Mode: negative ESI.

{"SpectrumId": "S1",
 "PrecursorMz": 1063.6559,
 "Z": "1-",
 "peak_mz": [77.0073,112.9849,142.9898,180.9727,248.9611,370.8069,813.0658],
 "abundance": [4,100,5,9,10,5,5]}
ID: No confident match or formula. Retention 13.9 min. Collision energy 25.

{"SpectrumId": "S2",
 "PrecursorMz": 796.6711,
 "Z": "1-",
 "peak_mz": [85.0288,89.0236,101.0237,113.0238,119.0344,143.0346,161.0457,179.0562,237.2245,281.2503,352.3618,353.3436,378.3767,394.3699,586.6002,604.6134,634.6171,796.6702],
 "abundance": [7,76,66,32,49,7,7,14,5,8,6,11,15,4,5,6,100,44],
 "assignment": ["C4H5O2-","","","C5H5O3-","C4H7O4-","C6H7O4-","C6H9O5-","C6H11O6-","","C18H33O2-","","C23H45O2-","","C25H48NO2-","","","C41H80NO3-","C47H90NO8- (precursor)"]}
ID: Lipid HexCer 41:1;O2 (C47H91NO8, [M-H]-); chains and positions are not fixed. This ion alone may not settle the call. Retention 13.6 min. Collision energy 25.

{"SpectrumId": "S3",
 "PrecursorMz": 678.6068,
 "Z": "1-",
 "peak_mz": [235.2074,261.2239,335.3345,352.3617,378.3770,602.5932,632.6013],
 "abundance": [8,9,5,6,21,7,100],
 "assignment": ["C16H27O-","C18H29O-","","","","","C41H78NO3-"]}
ID: The ion is C42H80NO5-. Retention 13.7 min. Collision energy 25.

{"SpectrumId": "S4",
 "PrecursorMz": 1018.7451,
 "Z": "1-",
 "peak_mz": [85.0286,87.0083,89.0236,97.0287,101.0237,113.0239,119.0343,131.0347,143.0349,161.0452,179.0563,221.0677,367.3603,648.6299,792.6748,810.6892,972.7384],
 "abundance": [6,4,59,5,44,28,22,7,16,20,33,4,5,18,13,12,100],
 "assignment": ["","C3H3O3-","","","","C5H5O3-","","C5H7O4-","C6H7O4-","C6H9O5-","C6H11O6-","C8H13O7-","C24H47O2-","","C48H90NO7-","","C54H102NO13-"]}
ID: The ion is C55H104NO15-. Class: Sphingolipids. Retention 13.8 min. Collision energy 25.

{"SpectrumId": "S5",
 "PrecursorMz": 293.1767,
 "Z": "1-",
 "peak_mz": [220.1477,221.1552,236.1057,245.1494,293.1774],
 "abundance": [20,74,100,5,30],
 "assignment": ["C14H20O2-•","C14H21O2-","C13H16O4-•","","C17H25O4- (precursor)"]}
ID: Ion C17H25O4-, likely [M-H]- of C17H26O4; structure open. Retention 13.7 min. Collision energy 25.
Ranked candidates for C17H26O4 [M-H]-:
- CC(C)(C)C1=CC(O)(CCC(=O)O)C=C(C(C)(C)C)C1=O, p=18%
- CCOC(=O)C1=CC(O)(C(C)(C)C)C(=O)C(C(C)(C)C)=C1, p=4%
- (3,5-ditert-butyl-4-hydroxyphenyl) 3-hydroxypropanoate, CC(C)(C)c1cc(OC(=O)CCO)cc(C(C)(C)C)c1O, p=4%
- something else, p=74%

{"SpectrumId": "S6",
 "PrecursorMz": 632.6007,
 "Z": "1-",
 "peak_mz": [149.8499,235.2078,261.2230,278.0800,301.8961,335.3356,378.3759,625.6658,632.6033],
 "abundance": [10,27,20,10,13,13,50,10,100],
 "assignment": ["","C16H27O-","C18H29O-","","","","C25H48NO-","","C41H78NO3- (precursor)"]}
ID: Lipid Cer 41:2;O2 (C41H79NO3, [M-H]-); chains and positions are not fixed. Retention 13.8 min. Collision energy 25.

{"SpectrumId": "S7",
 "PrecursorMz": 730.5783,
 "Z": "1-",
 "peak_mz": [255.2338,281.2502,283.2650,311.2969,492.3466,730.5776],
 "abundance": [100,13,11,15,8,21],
 "assignment": ["C16H31O2-","C18H33O2-","C18H35O2-","C20H39O2-","C25H51NO6P-","C41H81NO7P- (precursor)"]}
ID: The ion is C41H81NO7P-. Class: Glycerophospholipids. Retention 13.7 min. Collision energy 25.

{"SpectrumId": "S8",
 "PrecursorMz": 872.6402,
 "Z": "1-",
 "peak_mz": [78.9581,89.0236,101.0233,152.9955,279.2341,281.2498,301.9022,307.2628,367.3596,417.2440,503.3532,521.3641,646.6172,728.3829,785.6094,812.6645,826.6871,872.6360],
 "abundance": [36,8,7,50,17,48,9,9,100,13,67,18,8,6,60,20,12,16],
 "assignment": ["","","","C3H6O5P-","C18H31O2-","C18H33O2-","","","C24H47O2-","C28H33O3-","C27H52O6P-","C27H54O7P-","C42H80NO3-","","C45H86O8P-","","","C48H91NO10P- (precursor)"]}
ID: Fragments are those of a phosphatidylserine. Mass fits PS 18:1_24:0, C48H92NO10P, as [M-H]-. Chain lengths come from the fragments; sn-positions and double-bond positions are open. Retention 13.8 min. Collision energy 25.

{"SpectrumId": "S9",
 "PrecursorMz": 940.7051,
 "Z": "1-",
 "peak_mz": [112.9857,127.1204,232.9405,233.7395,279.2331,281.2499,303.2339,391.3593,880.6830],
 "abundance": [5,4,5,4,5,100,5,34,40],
 "assignment": ["","","","","C18H31O2-","C18H33O2-","C20H31O2-","C26H47O2-","C51H95NO8P-"]}
ID: Head-group and chain ions give phosphatidylcholine: PC 18:1_26:2, C52H98NO8P, [M+HCOO]-. Retention 13.9 min. Collision energy 25.

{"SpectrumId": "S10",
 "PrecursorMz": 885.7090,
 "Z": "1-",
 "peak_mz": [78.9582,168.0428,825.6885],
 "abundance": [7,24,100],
 "assignment": ["","C4H11NO4P-","C48H94N2O6P-"]}
ID: Lipid: SM 44:2;O2 (C49H97N2O6P, [M+HCOO]-). Retention 13.9 min. Collision energy 25.

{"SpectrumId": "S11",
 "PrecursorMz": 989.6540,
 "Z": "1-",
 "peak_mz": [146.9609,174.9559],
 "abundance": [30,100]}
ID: No annotation. Retention 13.8 min. Collision energy 25.

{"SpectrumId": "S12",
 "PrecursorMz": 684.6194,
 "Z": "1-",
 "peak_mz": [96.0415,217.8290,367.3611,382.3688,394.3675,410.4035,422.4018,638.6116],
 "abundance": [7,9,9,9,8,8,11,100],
 "assignment": ["","","","","","","C27H52NO2-","C40H80NO4-"]}
ID: The ion is C41H82NO6-. Class: Sphingolipids. Retention 13.6 min. Collision energy 25.

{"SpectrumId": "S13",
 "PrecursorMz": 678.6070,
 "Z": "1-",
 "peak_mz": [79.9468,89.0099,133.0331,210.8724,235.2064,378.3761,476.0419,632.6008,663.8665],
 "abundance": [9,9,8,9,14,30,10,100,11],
 "assignment": ["","","","","","C25H48NO-","","C41H78NO3-",""]}
ID: The ion is C42H80NO5-. Retention 13.8 min. Collision energy 25.

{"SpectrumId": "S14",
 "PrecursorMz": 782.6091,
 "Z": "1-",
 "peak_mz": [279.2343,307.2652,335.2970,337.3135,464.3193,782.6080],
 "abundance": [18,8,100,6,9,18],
 "assignment": ["C18H31O2-","C20H35O2-","C22H39O2-","","","C45H85NO7P- (precursor)"]}
ID: Ion C45H85NO7P-, likely [M-H]- of C45H86NO7P; structure open. Class: Glycerophospholipids. Retention 13.9 min. Collision energy 25.

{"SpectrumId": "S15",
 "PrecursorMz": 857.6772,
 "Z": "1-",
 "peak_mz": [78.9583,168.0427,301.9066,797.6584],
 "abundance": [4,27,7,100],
 "assignment": ["","C4H11NO4P-","","C46H90N2O6P-"]}
ID: Fragments are those of a sphingomyelin. Mass fits SM 42:2;O2, C47H93N2O6P, as [M+HCOO]-. Only the total of carbons and double bonds is known. Retention 13.9 min. Collision energy 25.

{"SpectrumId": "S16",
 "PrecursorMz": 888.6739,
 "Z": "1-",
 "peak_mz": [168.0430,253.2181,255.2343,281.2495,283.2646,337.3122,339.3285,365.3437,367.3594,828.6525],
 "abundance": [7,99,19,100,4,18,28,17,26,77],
 "assignment": ["C4H11NO4P-","C16H29O2-","C16H31O2-","C18H33O2-","C18H35O2-","C22H41O2-","C22H43O2-","C24H45O2-","C24H47O2-","C47H91NO8P-"]}
ID: Lipid: PC 40:1 (C48H94NO8P, [M+HCOO]-). Sum composition; the individual chains are not resolved. Retention 13.9 min. Collision energy 25.

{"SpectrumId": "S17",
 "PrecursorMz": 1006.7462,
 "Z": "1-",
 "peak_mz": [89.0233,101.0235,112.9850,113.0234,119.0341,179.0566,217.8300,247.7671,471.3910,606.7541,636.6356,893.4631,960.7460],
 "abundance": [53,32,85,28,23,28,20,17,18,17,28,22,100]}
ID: No annotation. Retention 13.6 min. Collision energy 25.

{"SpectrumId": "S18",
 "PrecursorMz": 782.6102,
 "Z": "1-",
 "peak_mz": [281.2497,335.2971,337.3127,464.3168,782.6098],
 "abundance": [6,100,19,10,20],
 "assignment": ["C18H33O2-","C22H39O2-","C22H41O2-","C23H47NO6P-","C45H85NO7P- (precursor)"]}
ID: Ion C45H85NO7P-, likely [M-H]- of C45H86NO7P; structure open. Class: Glycerophospholipids. Retention 13.8 min. Collision energy 25.

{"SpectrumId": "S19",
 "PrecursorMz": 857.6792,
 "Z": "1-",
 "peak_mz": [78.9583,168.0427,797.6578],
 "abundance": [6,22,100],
 "assignment": ["","C4H11NO4P-","C46H90N2O6P-"]}
ID: sphingomyelin; SM 42:2;O2; C47H93N2O6P; [M+HCOO]-. Only the total of carbons and double bonds is known. Retention 13.7 min. Collision energy 25.

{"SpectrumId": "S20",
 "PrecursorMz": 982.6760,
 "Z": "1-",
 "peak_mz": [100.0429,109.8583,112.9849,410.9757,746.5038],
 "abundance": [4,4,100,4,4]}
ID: No confident match or formula. Retention 13.8 min. Collision energy 25.

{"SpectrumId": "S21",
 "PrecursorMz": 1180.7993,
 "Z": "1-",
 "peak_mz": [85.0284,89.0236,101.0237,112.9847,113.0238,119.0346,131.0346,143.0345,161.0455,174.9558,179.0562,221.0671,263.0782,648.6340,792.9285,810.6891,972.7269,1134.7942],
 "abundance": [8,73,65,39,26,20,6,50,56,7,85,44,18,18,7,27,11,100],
 "assignment": ["","","","","C5H5O3-","C4H7O4-","C5H7O4-","C6H7O4-","C6H9O5-","","C6H11O6-","C8H13O7-","C10H15O8-","","","","","C60H112NO18-"]}
ID: The ion is C61H114NO20-. Class: Sphingolipids. Retention 13.6 min. Collision energy 25.

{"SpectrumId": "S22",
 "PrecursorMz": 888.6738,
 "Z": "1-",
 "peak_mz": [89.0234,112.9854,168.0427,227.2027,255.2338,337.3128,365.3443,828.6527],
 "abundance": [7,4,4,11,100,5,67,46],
 "assignment": ["","","C4H11NO4P-","C14H27O2-","C16H31O2-","C22H41O2-","C24H45O2-","C47H91NO8P-"]}
ID: PC 16:0_24:1, C48H94NO8P, [M+HCOO]-; phosphatidylcholine by its class-specific fragments. Retention 13.6 min. Collision energy 25.

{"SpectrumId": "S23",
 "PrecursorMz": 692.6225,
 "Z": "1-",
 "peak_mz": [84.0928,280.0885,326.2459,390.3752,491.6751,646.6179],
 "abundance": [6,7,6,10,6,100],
 "assignment": ["","","","C26H48NO-","","C42H80NO3-"]}
ID: The ion is C43H82NO5-. Class: Sphingolipids. Retention 13.7 min. Collision energy 25.

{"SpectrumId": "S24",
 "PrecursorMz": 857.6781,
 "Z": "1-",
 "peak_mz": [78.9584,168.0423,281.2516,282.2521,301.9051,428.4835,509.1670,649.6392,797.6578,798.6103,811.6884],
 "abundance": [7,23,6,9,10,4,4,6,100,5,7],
 "assignment": ["O3P-","","","","","","","","C46H90N2O6P-","",""]}
ID: Level 3: SM 42:2;O2 | C47H93N2O6P | [M+HCOO]-. Sum composition; the individual chains are not resolved. Retention 13.8 min. Collision energy 25.

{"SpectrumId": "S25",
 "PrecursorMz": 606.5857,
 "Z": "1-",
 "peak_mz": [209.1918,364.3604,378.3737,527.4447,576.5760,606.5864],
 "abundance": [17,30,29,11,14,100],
 "assignment": ["C14H25O-","C24H46NO-","","","C38H74NO2-","C39H76NO3- (precursor)"]}
ID: Ion C39H76NO3-, likely [M-H]- of C39H77NO3; structure open. Class: Sphingolipids. Retention 13.7 min. Collision energy 25.

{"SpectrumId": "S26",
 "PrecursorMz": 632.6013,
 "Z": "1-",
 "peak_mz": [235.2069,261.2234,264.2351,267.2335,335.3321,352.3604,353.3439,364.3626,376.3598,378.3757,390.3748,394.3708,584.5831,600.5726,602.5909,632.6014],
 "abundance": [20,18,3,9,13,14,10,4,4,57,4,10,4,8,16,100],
 "assignment": ["C16H27O-","C18H29O-","C17H30NO-","C17H31O2-","C23H43O-","C23H46NO-","C23H45O2-","","C25H46NO-","C25H48NO-","C26H48NO-","C25H48NO2-","","C40H74NO2-","C40H76NO2-","C41H78NO3- (precursor)"]}
ID: The ion is C41H78NO3-. Class: Fatty Acyls. Retention 13.7 min. Collision energy 25.

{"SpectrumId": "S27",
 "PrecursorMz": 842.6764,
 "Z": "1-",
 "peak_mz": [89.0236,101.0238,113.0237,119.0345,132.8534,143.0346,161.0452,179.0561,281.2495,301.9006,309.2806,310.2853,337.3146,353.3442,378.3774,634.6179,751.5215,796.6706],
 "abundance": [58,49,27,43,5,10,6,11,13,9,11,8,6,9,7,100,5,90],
 "assignment": ["","C4H5O3-","","C4H7O4-","","C6H7O4-","C6H9O5-","C6H11O6-","C18H33O2-","","C20H37O2-","","","C23H45O2-","","C41H80NO3-","","C47H90NO8-"]}
ID: The ion is C48H92NO10-. Retention 13.6 min. Collision energy 25.

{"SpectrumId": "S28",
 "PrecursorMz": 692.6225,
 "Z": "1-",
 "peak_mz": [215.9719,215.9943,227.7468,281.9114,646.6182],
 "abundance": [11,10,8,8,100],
 "assignment": ["","","","","C42H80NO3-"]}
ID: The ion is C43H82NO5-. Class: Sphingolipids. Retention 13.6 min. Collision energy 25.

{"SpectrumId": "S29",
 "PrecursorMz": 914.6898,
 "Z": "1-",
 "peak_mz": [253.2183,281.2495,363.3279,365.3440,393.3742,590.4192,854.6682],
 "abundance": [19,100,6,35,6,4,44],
 "assignment": ["C16H29O2-","C18H33O2-","C24H43O2-","C24H45O2-","C26H49O2-","C31H61NO7P-","C49H93NO8P-"]}
ID: PC 18:1_24:1, C50H96NO8P, [M+HCOO]-; phosphatidylcholine by its class-specific fragments. Retention 13.9 min. Collision energy 25.

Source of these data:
Species: Homo sapiens
Acquired on: ABI Sciex 6600 TripleTOF
Strain: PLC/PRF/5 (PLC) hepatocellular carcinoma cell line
Material: Cultured cells
Genotype: wild type
This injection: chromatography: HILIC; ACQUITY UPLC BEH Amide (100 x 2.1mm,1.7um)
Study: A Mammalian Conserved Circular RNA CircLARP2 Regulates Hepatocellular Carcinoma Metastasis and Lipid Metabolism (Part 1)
